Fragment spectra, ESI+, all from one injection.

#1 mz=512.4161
85.101  15 [C6H13+]
89.060  100 [C4H9O2+]
97.101  4 [C7H13+]
111.117  3 [C8H15+]
117.091  5 [C6H13O2+]
133.086  51 [C6H13O3+]
177.112  18 [C8H17O4+]
257.248  8 [C16H33O2+]
301.273  5
327.201  8 [C14H31O8+]
495.389  16 [C26H55O8+ loss of NH3]
What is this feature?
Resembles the [M+NH4]+ spectrum of Polidocanol (CCCCCCCCCCCCOCCOCCOCCOCCOCCOCCOCCOCCOCCO, m/z 600.4681); the precursor differs by -C4H8O2. So [M+NH4]+ of C26H54O8. The link is tentative. Retention 12.2 min.

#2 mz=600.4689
85.101  18 [C6H13+]
89.060  100 [C4H9O2+]
117.091  8 [C6H13O2+]
133.086  56 [C6H13O3+]
144.102  7
177.112  19 [C8H17O4+]
236.149  38 [C10H22NO5+]
257.248  7 [C16H33O2+]
362.217  13
456.370  8
474.380  12
518.375  17
520.381  12
583.445  9
Identity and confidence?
Ion formula C30H66NO10+; adduct and structure open. Retention 12.3 min.

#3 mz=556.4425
85.101  18 [C6H13+]
87.044  5 [C4H7O2+]
89.060  100 [C4H9O2+]
97.101  4 [C7H13+]
107.070  3
117.091  5 [C6H13O2+]
133.086  53 [C6H13O3+]
177.112  17 [C8H17O4+]
221.139  3
257.248  7 [C16H33O2+]
301.274  5 [C18H37O3+]
371.229  5
539.414  8 [C28H59O9+ loss of NH3]
What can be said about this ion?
Ion formula C28H62NO9+; adduct and structure open. Retention 12.3 min.

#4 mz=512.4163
85.101  16 [C6H13+]
87.044  3 [C4H7O2+]
89.060  100 [C4H9O2+]
97.101  5 [C7H13+]
111.117  3 [C8H15+]
117.091  5 [C6H13O2+]
133.086  49 [C6H13O3+]
177.112  15 [C8H17O4+]
221.138  3 [C10H21O5+]
257.247  8 [C16H33O2+]
301.273  5
327.202  8 [C14H31O8+]
495.389  16 [C26H55O8+ loss of NH3]
What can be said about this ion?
Level 3: related to the [M+NH4]+ ion of Polidocanol, CCCCCCCCCCCCOCCOCCOCCOCCOCCOCCOCCOCCOCCO, with -C4H8O2 (-88.0524 Da). Likely C26H54O8, observed as [M+NH4]+. The formula is firmer than the structure. Retention 12.3 min.

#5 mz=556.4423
85.101  21 [C6H13+]
87.044  6 [C4H7O2+]
89.060  100 [C4H9O2+]
97.101  7 [C7H13+]
111.117  5 [C8H15+]
117.091  8 [C6H13O2+]
133.086  65 [C6H13O3+]
177.112  23 [C8H17O4+]
257.247  11 [C16H33O2+]
284.295  5 [C18H38NO+]
301.274  6 [C18H37O3+]
371.228  7 [C16H35O9+]
538.525  10
539.413  14
Annotation?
Ion formula C28H62NO9+; adduct and structure open. Likely class: Organooxygen compounds. Retention 12.4 min.

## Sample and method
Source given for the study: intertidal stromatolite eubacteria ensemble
Mass spectrometer: Q Exactive
Preparation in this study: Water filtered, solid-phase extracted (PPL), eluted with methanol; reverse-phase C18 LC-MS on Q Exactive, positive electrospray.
Run details: method: C18 reverse phase, positive ESI, Q Exactive; site: S2; material: pool water (dissolved organic matter); setting: stromatolite barrage pool
Study: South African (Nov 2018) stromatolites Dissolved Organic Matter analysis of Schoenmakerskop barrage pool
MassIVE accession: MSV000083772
